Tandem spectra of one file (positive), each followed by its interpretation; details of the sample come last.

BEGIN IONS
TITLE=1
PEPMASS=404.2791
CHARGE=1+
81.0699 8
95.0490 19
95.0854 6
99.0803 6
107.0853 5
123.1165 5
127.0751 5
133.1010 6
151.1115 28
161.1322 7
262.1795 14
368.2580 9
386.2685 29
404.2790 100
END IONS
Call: Composition C24H38NO4+; not identified further. Estimated probability 0.99. RT = 10.9 min.
Fragment ions: m/z 81.0699 C6H9+; m/z 95.0490 C6H7O+; m/z 95.0854 C7H11+; m/z 99.0803 C6H11O+; m/z 107.0853 C8H11+; m/z 123.1165 C9H15+; m/z 127.0751 C7H11O2+; m/z 133.1010 C10H13+; m/z 151.1115 C10H15O+; m/z 161.1322 C12H17+; m/z 262.1795 C16H24NO2+; m/z 368.2580 C24H34NO2+; m/z 386.2685 C24H36NO3+; m/z 404.2790 C24H38NO4+ (precursor)

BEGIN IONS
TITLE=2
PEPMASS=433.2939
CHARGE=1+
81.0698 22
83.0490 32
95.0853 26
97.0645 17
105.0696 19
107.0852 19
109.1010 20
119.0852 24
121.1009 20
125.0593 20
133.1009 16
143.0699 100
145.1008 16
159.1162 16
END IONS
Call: Composition C26H41O5+; not identified further. Estimated probability 1.00. RT = 10.8 min.
Fragment ions: m/z 81.0698 C6H9+; m/z 83.0490 C5H7O+; m/z 95.0853 C7H11+; m/z 97.0645 C6H9O+; m/z 105.0696 C8H9+; m/z 107.0852 C8H11+; m/z 109.1010 C8H13+; m/z 119.0852 C9H11+; m/z 121.1009 C9H13+; m/z 125.0593 C7H9O2+; m/z 133.1009 C10H13+; m/z 143.0699 C7H11O3+; m/z 145.1008 C11H13+; m/z 159.1162 C12H15+

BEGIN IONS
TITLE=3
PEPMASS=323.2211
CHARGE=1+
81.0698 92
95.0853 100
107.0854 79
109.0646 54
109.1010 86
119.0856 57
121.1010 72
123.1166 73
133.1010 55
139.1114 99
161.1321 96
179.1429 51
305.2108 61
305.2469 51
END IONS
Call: Composition C19H31O4+; not identified further. Estimated probability 1.00. RT = 10.6 min.
Fragment ions: m/z 81.0698 C6H9+; m/z 95.0853 C7H11+; m/z 107.0854 C8H11+; m/z 109.0646 C7H9O+; m/z 109.1010 C8H13+; m/z 119.0856 C9H11+; m/z 121.1010 C9H13+; m/z 123.1166 C9H15+; m/z 133.1010 C10H13+; m/z 139.1114 C9H15O+; m/z 161.1321 C12H17+; m/z 179.1429 C12H19O+; m/z 305.2108 C19H29O3+

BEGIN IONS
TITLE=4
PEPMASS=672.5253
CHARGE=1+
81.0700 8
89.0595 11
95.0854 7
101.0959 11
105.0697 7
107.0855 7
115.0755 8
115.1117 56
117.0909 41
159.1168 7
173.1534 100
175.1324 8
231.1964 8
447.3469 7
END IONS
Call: Ion C34H74NO11+, likely [M+NH4]+ of C34H70O11; structure open. Estimated probability 0.92. RT = 10.9 min.
Chance of each structure for C34H70O11 [M+NH4]+: CCCCOC(C)COC(C)COC(C)COC(C)COC(C)COC(C)COC(C)COC(C)COC(C)COC(C)CO, p=15%; CCCCOCC(C)OCC(C)OCC(C)OCC(C)OCC(C)OCC(C)OCC(C)OCC(C)OCC(C)OCC(C)O (in silico), p=12%; not listed, p=73%
Fragment ions: m/z 81.0700 C6H9+; m/z 89.0595 C4H9O2+; m/z 95.0854 C7H11+; m/z 101.0959 C6H13O+; m/z 105.0697 C8H9+; m/z 107.0855 C8H11+; m/z 115.0755 C6H11O2+; m/z 115.1117 C7H15O+; m/z 117.0909 C6H13O2+; m/z 159.1168 C12H15+; m/z 173.1534 C10H21O2+; m/z 175.1324 C9H19O3+

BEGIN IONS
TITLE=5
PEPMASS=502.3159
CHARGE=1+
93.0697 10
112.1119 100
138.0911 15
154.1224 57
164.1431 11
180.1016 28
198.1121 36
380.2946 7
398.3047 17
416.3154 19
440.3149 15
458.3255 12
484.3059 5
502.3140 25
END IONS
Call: Composition C29H44NO6+; not identified further. Estimated probability 0.97. RT = 11.0 min.
Fragment ions: m/z 93.0697 C7H9+; m/z 112.1119 C7H14N+; m/z 138.0911 C8H12NO+; m/z 154.1224 C9H16NO+; m/z 164.1431 C11H18N+; m/z 180.1016 C10H14NO2+; m/z 198.1121 C10H16NO3+; m/z 380.2946 C26H38NO+; m/z 398.3047 C26H40NO2+; m/z 416.3154 C26H42NO3+; m/z 440.3149 C28H42NO3+; m/z 458.3255 C28H44NO4+; m/z 484.3059 C29H42NO5+; m/z 502.3140 C29H44NO6+ (precursor)

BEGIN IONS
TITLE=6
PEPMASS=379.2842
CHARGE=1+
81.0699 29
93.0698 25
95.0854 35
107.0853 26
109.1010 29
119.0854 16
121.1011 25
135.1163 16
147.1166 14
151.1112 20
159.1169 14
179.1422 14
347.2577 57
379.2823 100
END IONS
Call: Composition C23H39O4+; not identified further. Estimated probability 1.00. RT = 10.9 min.
Fragment ions: m/z 81.0699 C6H9+; m/z 93.0698 C7H9+; m/z 95.0854 C7H11+; m/z 107.0853 C8H11+; m/z 109.1010 C8H13+; m/z 119.0854 C9H11+; m/z 121.1011 C9H13+; m/z 135.1163 C10H15+; m/z 147.1166 C11H15+; m/z 151.1112 C10H15O+; m/z 159.1169 C12H15+; m/z 179.1422 C12H19O+; m/z 347.2577 C22H35O3+; m/z 379.2823 C23H39O4+ (precursor)

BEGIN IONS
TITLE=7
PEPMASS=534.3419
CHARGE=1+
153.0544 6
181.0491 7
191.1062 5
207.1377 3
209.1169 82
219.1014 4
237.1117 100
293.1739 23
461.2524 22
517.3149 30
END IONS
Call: Ion C30H48NO7+, likely [M+NH4]+ of C30H44O7; structure open. Estimated probability 0.93. RT = 11.0 min.
Fragment ions: m/z 153.0544 C8H9O3+; m/z 181.0491 C9H9O4+; m/z 191.1062 C12H15O2+; m/z 209.1169 C12H17O3+; m/z 237.1117 C13H17O4+; m/z 293.1739 C17H25O4+; m/z 461.2524 C26H37O7+; m/z 517.3149 C30H45O7+

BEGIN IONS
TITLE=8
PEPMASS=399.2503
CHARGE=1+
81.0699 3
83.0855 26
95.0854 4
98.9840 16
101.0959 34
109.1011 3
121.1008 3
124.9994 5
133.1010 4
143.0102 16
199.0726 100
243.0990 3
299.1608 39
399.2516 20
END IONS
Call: [M+H]+ of C18H39O7P. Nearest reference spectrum Tri(butoxyethyl)phosphate, CCCCOCCOP(=O)(OCCOCCCC)OCCOCCCC; the fit is partial, so an isomer is as likely. RT = 10.5 min.
Fragment ions: m/z 83.0855 C6H11+; m/z 98.9840 H4O4P+; m/z 101.0959 C6H13O+; m/z 124.9994 C2H6O4P+; m/z 143.0102 C2H8O5P+; m/z 199.0726 C6H16O5P+; m/z 243.0990 C8H20O6P+; m/z 299.1608 C12H28O6P+; m/z 399.2516 C18H40O7P+ (precursor)

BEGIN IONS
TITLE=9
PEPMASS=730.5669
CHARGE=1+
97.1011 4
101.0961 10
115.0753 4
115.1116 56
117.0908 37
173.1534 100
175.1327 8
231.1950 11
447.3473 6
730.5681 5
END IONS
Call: Ion C37H80NO12+, likely [M+NH4]+ of C37H76O12; structure open. Class: Organooxygen compounds. Estimated probability 0.91. RT = 11.1 min.
Chance of each structure for C37H76O12 [M+NH4]+: CCCCOCC(C)OCC(C)OCC(C)OCC(C)OCC(C)OCC(C)OCC(C)OCC(C)OCC(C)OCC(C)OCC(C)O, p=38%; CCCCOC(C)COC(C)COC(C)COC(C)COC(C)COC(C)COC(C)COC(C)COC(C)COC(C)COC(C)CO, p=13%; CCCCOCCCOCCCOCCCOCCCOCCCOCCCOCCCOCCCOCCCOCCCOCCCO, p=3%; not listed, p=46%
Fragment ions: m/z 101.0961 C6H13O+; m/z 115.1116 C7H15O+; m/z 117.0908 C6H13O2+; m/z 173.1534 C10H21O2+; m/z 175.1327 C9H19O3+; m/z 231.1950 C13H27O3+; m/z 730.5681 C37H80NO12+ (precursor)

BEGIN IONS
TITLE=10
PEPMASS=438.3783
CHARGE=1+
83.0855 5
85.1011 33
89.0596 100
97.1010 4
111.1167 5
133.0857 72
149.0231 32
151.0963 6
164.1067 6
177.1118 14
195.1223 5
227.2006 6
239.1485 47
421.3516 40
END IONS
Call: Ion C23H52NO6+, likely [M+NH4]+ of C23H48O6; structure open. Class: Organooxygen compounds. Estimated probability 0.96. RT = 10.9 min.
Chance of each structure for C23H48O6 [M+NH4]+: 2-[2-[2-[2-(2-tridecoxyethoxy)ethoxy]ethoxy]ethoxy]ethanol, CCCCCCCCCCCCCOCCOCCOCCOCCOCCO, p=30%; not listed, p=70%
Fragment ions: m/z 83.0855 C6H11+; m/z 85.1011 C6H13+; m/z 97.1010 C7H13+; m/z 111.1167 C8H15+; m/z 151.0963 C6H15O4+; m/z 164.1067 C10H14NO+; m/z 195.1223 C8H19O5+; m/z 227.2006 C14H27O2+; m/z 239.1485 C10H23O6+; m/z 421.3516 C23H49O6+

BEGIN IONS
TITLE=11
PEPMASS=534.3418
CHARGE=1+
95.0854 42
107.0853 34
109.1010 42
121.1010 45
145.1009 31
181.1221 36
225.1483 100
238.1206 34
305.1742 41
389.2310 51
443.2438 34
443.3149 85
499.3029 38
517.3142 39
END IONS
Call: Composition C30H48NO7+; not identified further. Estimated probability 0.99. RT = 10.7 min.
Fragment ions: m/z 95.0854 C7H11+; m/z 107.0853 C8H11+; m/z 109.1010 C8H13+; m/z 121.1010 C9H13+; m/z 145.1009 C11H13+; m/z 181.1221 C11H17O2+; m/z 225.1483 C13H21O3+; m/z 305.1742 C18H25O4+; m/z 389.2310 C23H33O5+; m/z 443.3149 C28H43O4+; m/z 499.3029 C30H43O6+; m/z 517.3142 C30H45O7+

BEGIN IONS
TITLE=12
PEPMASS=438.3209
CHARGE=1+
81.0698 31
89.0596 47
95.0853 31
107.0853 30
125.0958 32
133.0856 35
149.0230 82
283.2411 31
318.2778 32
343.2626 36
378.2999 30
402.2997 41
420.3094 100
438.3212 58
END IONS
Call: Composition C25H44NO5+; not identified further. Estimated probability 0.94. RT = 10.8 min.
Fragment ions: m/z 81.0698 C6H9+; m/z 95.0853 C7H11+; m/z 107.0853 C8H11+; m/z 125.0958 C8H13O+; m/z 149.0230 C8H5O3+; m/z 318.2778 C21H36NO+; m/z 343.2626 C23H35O2+; m/z 378.2999 C23H40NO3+; m/z 402.2997 C25H40NO3+; m/z 420.3094 C25H42NO4+; m/z 438.3212 C25H44NO5+ (precursor)

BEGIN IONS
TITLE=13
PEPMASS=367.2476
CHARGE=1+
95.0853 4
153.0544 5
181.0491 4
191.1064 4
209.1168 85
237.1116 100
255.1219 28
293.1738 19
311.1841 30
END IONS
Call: Best ion formula, uncertain: C21H35O5+. Estimated probability 0.87. RT = 10.7 min.
Fragment ions: m/z 153.0544 C8H9O3+; m/z 181.0491 C9H9O4+; m/z 209.1168 C12H17O3+; m/z 237.1116 C13H17O4+; m/z 255.1219 C13H19O5+; m/z 293.1738 C17H25O4+; m/z 311.1841 C17H27O5+

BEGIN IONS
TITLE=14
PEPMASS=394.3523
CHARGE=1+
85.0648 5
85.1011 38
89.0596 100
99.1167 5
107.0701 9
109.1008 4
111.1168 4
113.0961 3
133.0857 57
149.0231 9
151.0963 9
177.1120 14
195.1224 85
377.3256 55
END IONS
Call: Ion C21H48NO5+, likely [M+NH4]+ of C21H44O5; structure open. Class: Organooxygen compounds. Estimated probability 0.93. RT = 10.9 min.
Chance of each structure for C21H44O5 [M+NH4]+: 2-[2-[2-(2-tridecoxyethoxy)ethoxy]ethoxy]ethanol, CCCCCCCCCCCCCOCCOCCOCCOCCO, p=13%; 2-[2-[2-(2-tridecan-7-yloxyethoxy)ethoxy]ethoxy]ethanol, CCCCCCC(CCCCCC)OCCOCCOCCOCCO, p=6%; CCCCCCCCCCCC(C)OCCOCCOCCOCCO (in silico), p=4%; not listed, p=77%
Fragment ions: m/z 85.0648 C5H9O+; m/z 85.1011 C6H13+; m/z 99.1167 C7H15+; m/z 107.0701 C4H11O3+; m/z 151.0963 C6H15O4+; m/z 195.1224 C8H19O5+; m/z 377.3256 C21H45O5+

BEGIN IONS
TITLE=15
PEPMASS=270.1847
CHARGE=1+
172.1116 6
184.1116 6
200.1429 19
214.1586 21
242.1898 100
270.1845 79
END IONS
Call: Ion C18H24NO+, likely [M+H]+ of C18H23NO; structure open. Estimated probability 0.81. RT = 10.6 min.
Fragment ions: m/z 172.1116 C12H14N+; m/z 184.1116 C13H14N+; m/z 200.1429 C14H18N+; m/z 214.1586 C15H20N+; m/z 242.1898 C17H24N+; m/z 270.1845 C18H24NO+ (precursor)

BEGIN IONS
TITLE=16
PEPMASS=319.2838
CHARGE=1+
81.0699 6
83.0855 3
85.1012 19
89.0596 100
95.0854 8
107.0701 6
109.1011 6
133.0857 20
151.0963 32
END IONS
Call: C18H38O4, [M+H]+: Triethylene Glycol Monododecyl Ether or an isomer (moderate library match). CCCCCCCCCCCCOCCOCCOCCO Chain isomers are possible. RT = 10.9 min.
Fragment ions: m/z 85.1012 C6H13+; m/z 107.0701 C4H11O3+; m/z 151.0963 C6H15O4+

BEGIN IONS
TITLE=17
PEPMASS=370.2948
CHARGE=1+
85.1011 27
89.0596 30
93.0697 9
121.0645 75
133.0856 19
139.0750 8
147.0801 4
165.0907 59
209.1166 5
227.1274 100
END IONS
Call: Ion C21H40NO4+, likely [M+NH4]+ of C21H36O4; structure open. Estimated probability 0.99. RT = 10.7 min.
Chance of each structure for C21H36O4 [M+NH4]+: CCCCCCC(C)(C)c1ccc(OCCOCCOCCO)cc1, p=29%; not listed, p=71%
Fragment ions: m/z 85.1011 C6H13+; m/z 93.0697 C7H9+; m/z 121.0645 C8H9O+; m/z 139.0750 C8H11O2+; m/z 147.0801 C10H11O+; m/z 165.0907 C10H13O2+; m/z 227.1274 C12H19O4+

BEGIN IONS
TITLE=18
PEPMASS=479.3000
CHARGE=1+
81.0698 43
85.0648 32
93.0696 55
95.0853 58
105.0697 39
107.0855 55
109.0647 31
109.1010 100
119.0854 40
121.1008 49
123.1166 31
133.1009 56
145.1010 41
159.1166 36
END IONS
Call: Composition C27H43O7+; not identified further. Estimated probability 1.00. RT = 10.6 min.
Fragment ions: m/z 81.0698 C6H9+; m/z 85.0648 C5H9O+; m/z 93.0696 C7H9+; m/z 95.0853 C7H11+; m/z 105.0697 C8H9+; m/z 107.0855 C8H11+; m/z 109.0647 C7H9O+; m/z 109.1010 C8H13+; m/z 119.0854 C9H11+; m/z 121.1008 C9H13+; m/z 123.1166 C9H15+; m/z 133.1009 C10H13+; m/z 145.1010 C11H13+; m/z 159.1166 C12H15+

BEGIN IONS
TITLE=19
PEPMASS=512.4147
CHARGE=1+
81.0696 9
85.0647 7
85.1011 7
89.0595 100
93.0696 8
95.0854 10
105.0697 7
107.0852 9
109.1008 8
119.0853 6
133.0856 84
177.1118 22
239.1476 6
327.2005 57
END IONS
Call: Ion C26H58NO8+, likely [M+NH4]+ of C26H54O8; structure open. Class: Organooxygen compounds. Estimated probability 0.91. RT = 10.8 min.
Chance of each structure for C26H54O8 [M+NH4]+: Dodecylheptaglycol, CCCCCCCCCCCCOCCOCCOCCOCCOCCOCCOCCO, p=30%; CCCCCCCCCCC(C)OCCOCCOCCOCCOCCOCCOCCO (in silico), p=5%; not listed, p=65%
Fragment ions: m/z 81.0696 C6H9+; m/z 85.0647 C5H9O+; m/z 85.1011 C6H13+; m/z 89.0595 C4H9O2+; m/z 93.0696 C7H9+; m/z 95.0854 C7H11+; m/z 105.0697 C8H9+; m/z 107.0852 C8H11+; m/z 109.1008 C8H13+; m/z 119.0853 C9H11+; m/z 133.0856 C6H13O3+; m/z 177.1118 C8H17O4+; m/z 239.1476 C10H23O6+; m/z 327.2005 C14H31O8+

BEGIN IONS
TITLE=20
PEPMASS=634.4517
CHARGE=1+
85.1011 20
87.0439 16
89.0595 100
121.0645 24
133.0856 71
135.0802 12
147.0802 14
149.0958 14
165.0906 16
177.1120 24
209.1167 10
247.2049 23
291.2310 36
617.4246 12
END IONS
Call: Neutral formula C33H60O10 ([M+NH4]+); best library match Nonoxynol-9, SMILES CCCCCCCCCc1ccc(OCCOCCOCCOCCOCCOCCOCCOCCOCCO)cc1. RT = 10.6 min.
Fragment ions: m/z 85.1011 C6H13+; m/z 87.0439 C4H7O2+; m/z 89.0595 C4H9O2+; m/z 121.0645 C8H9O+; m/z 133.0856 C6H13O3+; m/z 135.0802 C9H11O+; m/z 147.0802 C10H11O+; m/z 149.0958 C10H13O+; m/z 165.0906 C10H13O2+; m/z 177.1120 C8H17O4+; m/z 209.1167 C12H17O3+; m/z 247.2049 C17H27O+; m/z 291.2310 C19H31O2+; m/z 617.4246 C33H61O10+

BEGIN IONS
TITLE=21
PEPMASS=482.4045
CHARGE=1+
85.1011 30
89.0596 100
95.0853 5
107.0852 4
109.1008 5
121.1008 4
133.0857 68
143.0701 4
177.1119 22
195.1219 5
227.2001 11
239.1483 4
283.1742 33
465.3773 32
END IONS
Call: Ion C25H56NO7+, likely [M+NH4]+ of C25H52O7; structure open. Estimated probability 0.96. RT = 10.8 min.
Chance of each structure for C25H52O7 [M+NH4]+: CCCCCCCCCCCCCOCCOCCOCCOCCOCCOCCO, p=30%; CC(C)CCCCCCCCCCOCCOCCOCCOCCOCCOCCO, p=9%; not listed, p=61%
Fragment ions: m/z 85.1011 C6H13+; m/z 95.0853 C7H11+; m/z 107.0852 C8H11+; m/z 109.1008 C8H13+; m/z 143.0701 C7H11O3+; m/z 195.1219 C8H19O5+; m/z 227.2001 C14H27O2+; m/z 283.1742 C12H27O7+; m/z 465.3773 C25H53O7+

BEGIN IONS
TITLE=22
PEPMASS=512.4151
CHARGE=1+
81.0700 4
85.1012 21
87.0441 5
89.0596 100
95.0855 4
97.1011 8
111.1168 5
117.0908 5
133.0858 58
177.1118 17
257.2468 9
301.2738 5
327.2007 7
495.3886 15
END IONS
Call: Composition C26H58NO8+; not identified further. Estimated probability 0.99. RT = 11.4 min.
Fragment ions: m/z 81.0700 C6H9+; m/z 85.1012 C6H13+; m/z 87.0441 C4H7O2+; m/z 89.0596 C4H9O2+; m/z 95.0855 C7H11+; m/z 97.1011 C7H13+; m/z 111.1168 C8H15+; m/z 117.0908 C6H13O2+; m/z 133.0858 C6H13O3+; m/z 177.1118 C8H17O4+; m/z 257.2468 C16H33O2+; m/z 327.2007 C14H31O8+; m/z 495.3886 C26H55O8+

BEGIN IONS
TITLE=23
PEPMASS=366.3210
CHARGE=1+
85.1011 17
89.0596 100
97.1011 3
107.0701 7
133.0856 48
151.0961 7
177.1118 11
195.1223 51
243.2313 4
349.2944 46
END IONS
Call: Ion C19H44NO5+, likely [M+NH4]+ of C19H40O5; structure open. Class: Organooxygen compounds. Estimated probability 0.98. RT = 10.6 min.
Chance of each structure for C19H40O5 [M+NH4]+: 2-[2-[2-(2-undecoxyethoxy)ethoxy]ethoxy]ethanol, CCCCCCCCCCCOCCOCCOCCOCCO, p=49%; not listed, p=51%
Fragment ions: m/z 85.1011 C6H13+; m/z 107.0701 C4H11O3+; m/z 151.0961 C6H15O4+; m/z 195.1223 C8H19O5+; m/z 349.2944 C19H41O5+

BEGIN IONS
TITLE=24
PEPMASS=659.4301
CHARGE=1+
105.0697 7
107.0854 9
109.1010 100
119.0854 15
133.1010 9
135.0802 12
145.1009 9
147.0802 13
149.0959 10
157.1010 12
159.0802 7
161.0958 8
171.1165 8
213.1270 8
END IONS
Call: [M+H]+ of Fucoxanthin (C42H58O6); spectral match. CC(=O)OC1CC(C)(C)C(=C=CC(C)=CC=CC(C)=CC=CC=C(C)C=CC=C(C)C(=O)CC23OC2(C)CC(O)CC3(C)C)C(C)(O)C1. RT = 11.0 min.
Fragment ions: m/z 105.0697 C8H9+; m/z 107.0854 C8H11+; m/z 109.1010 C8H13+; m/z 119.0854 C9H11+; m/z 133.1010 C10H13+; m/z 135.0802 C9H11O+; m/z 145.1009 C11H13+; m/z 147.0802 C10H11O+; m/z 149.0959 C10H13O+; m/z 157.1010 C12H13+; m/z 159.0802 C11H11O+; m/z 161.0958 C11H13O+; m/z 171.1165 C13H15+; m/z 213.1270 C15H17O+

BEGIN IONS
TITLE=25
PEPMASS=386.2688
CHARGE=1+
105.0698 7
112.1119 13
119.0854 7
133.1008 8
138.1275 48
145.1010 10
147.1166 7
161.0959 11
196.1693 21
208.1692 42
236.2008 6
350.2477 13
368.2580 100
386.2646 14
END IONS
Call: Composition C24H36NO3+; not identified further. Estimated probability 1.00. RT = 10.9 min.
Fragment ions: m/z 105.0698 C8H9+; m/z 112.1119 C7H14N+; m/z 119.0854 C9H11+; m/z 133.1008 C10H13+; m/z 138.1275 C9H16N+; m/z 145.1010 C11H13+; m/z 147.1166 C11H15+; m/z 161.0959 C11H13O+; m/z 196.1693 C12H22NO+; m/z 208.1692 C13H22NO+; m/z 236.2008 C15H26NO+; m/z 350.2477 C24H32NO+; m/z 368.2580 C24H34NO2+; m/z 386.2646 C24H36NO3+ (precursor)

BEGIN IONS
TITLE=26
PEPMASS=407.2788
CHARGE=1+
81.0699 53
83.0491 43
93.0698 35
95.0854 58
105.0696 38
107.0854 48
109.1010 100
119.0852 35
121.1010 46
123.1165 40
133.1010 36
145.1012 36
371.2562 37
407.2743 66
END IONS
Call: No confident match or formula. RT = 10.6 min

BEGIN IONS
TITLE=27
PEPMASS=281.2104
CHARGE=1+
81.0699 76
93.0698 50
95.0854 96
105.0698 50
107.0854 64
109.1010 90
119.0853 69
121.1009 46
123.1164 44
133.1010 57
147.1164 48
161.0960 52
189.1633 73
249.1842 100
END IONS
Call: Composition C17H29O3+; not identified further. Estimated probability 0.99. RT = 10.7 min.
Fragment ions: m/z 81.0699 C6H9+; m/z 93.0698 C7H9+; m/z 95.0854 C7H11+; m/z 105.0698 C8H9+; m/z 107.0854 C8H11+; m/z 109.1010 C8H13+; m/z 119.0853 C9H11+; m/z 121.1009 C9H13+; m/z 123.1164 C9H15+; m/z 133.1010 C10H13+; m/z 147.1164 C11H15+; m/z 189.1633 C14H21+; m/z 249.1842 C16H25O2+

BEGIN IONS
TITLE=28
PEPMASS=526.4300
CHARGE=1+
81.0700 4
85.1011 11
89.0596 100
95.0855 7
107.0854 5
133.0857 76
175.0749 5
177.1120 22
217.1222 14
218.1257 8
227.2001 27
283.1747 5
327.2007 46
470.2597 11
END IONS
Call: Ion C27H60NO8+, likely [M+NH4]+ of C27H56O8; structure open. Class: Organooxygen compounds. Estimated probability 0.94. RT = 11.0 min.
Chance of each structure for C27H56O8 [M+NH4]+: CCCCCCCCCCCCCOCCOCCOCCOCCOCCOCCOCCO, p=19%; CCCCCCCCCCCC(C)OCCOCCOCCOCCOCCOCCOCCO (in silico), p=10%; not listed, p=71%
Fragment ions: m/z 81.0700 C6H9+; m/z 85.1011 C6H13+; m/z 95.0855 C7H11+; m/z 107.0854 C8H11+; m/z 175.0749 C11H11O2+; m/z 217.1222 C14H17O2+; m/z 227.2001 C14H27O2+; m/z 283.1747 C12H27O7+; m/z 327.2007 C14H31O8+

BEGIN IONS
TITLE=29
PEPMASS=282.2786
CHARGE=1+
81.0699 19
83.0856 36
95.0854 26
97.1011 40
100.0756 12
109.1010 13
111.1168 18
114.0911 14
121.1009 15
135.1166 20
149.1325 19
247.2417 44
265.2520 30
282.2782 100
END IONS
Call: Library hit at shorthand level: FA 18:1 amide | C18H35NO | [M+H]+. The chain is known only by its carbons and double bonds. RT = 11.2 min.
Fragment ions: m/z 81.0699 C6H9+; m/z 83.0856 C6H11+; m/z 95.0854 C7H11+; m/z 97.1011 C7H13+; m/z 100.0756 C5H10NO+; m/z 109.1010 C8H13+; m/z 111.1168 C8H15+; m/z 114.0911 C6H12NO+; m/z 121.1009 C9H13+; m/z 135.1166 C10H15+; m/z 149.1325 C11H17+; m/z 247.2417 C18H31+; m/z 265.2520 C18H33O+; m/z 282.2782 C18H36NO+ (precursor)

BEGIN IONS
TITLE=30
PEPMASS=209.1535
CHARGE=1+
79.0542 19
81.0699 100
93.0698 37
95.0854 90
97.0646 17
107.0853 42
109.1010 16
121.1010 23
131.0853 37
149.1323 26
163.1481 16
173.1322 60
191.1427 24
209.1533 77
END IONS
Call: Composition C13H21O2+; not identified further. Estimated probability 1.00. RT = 11.4 min.
Fragment ions: m/z 79.0542 C6H7+; m/z 81.0699 C6H9+; m/z 93.0698 C7H9+; m/z 95.0854 C7H11+; m/z 97.0646 C6H9O+; m/z 107.0853 C8H11+; m/z 109.1010 C8H13+; m/z 121.1010 C9H13+; m/z 131.0853 C10H11+; m/z 149.1323 C11H17+; m/z 163.1481 C12H19+; m/z 173.1322 C13H17+; m/z 191.1427 C13H19O+; m/z 209.1533 C13H21O2+ (precursor)

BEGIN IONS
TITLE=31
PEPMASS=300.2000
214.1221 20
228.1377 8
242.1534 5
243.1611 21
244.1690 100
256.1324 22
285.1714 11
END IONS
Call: Unknown. RT = 10.7 min

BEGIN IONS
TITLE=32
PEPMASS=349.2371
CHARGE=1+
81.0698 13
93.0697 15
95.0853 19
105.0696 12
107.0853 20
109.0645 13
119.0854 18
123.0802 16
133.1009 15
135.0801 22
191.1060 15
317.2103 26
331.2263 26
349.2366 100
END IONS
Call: Composition C21H33O4+; not identified further. Estimated probability 1.00. RT = 10.5 min.
Fragment ions: m/z 81.0698 C6H9+; m/z 93.0697 C7H9+; m/z 95.0853 C7H11+; m/z 105.0696 C8H9+; m/z 107.0853 C8H11+; m/z 109.0645 C7H9O+; m/z 119.0854 C9H11+; m/z 123.0802 C8H11O+; m/z 133.1009 C10H13+; m/z 135.0801 C9H11O+; m/z 191.1060 C12H15O2+; m/z 317.2103 C20H29O3+; m/z 331.2263 C21H31O3+; m/z 349.2366 C21H33O4+ (precursor)

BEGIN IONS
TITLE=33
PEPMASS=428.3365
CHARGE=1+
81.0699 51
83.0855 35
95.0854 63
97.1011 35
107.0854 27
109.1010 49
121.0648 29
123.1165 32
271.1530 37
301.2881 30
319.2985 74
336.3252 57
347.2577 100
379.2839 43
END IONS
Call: Composition C24H46NO5+; not identified further. Estimated probability 1.00. RT = 10.9 min.
Fragment ions: m/z 81.0699 C6H9+; m/z 83.0855 C6H11+; m/z 95.0854 C7H11+; m/z 97.1011 C7H13+; m/z 107.0854 C8H11+; m/z 109.1010 C8H13+; m/z 121.0648 C8H9O+; m/z 123.1165 C9H15+; m/z 271.1530 C14H23O5+; m/z 301.2881 C22H37+; m/z 319.2985 C22H39O+; m/z 336.3252 C22H42NO+; m/z 347.2577 C22H35O3+; m/z 379.2839 C23H39O4+
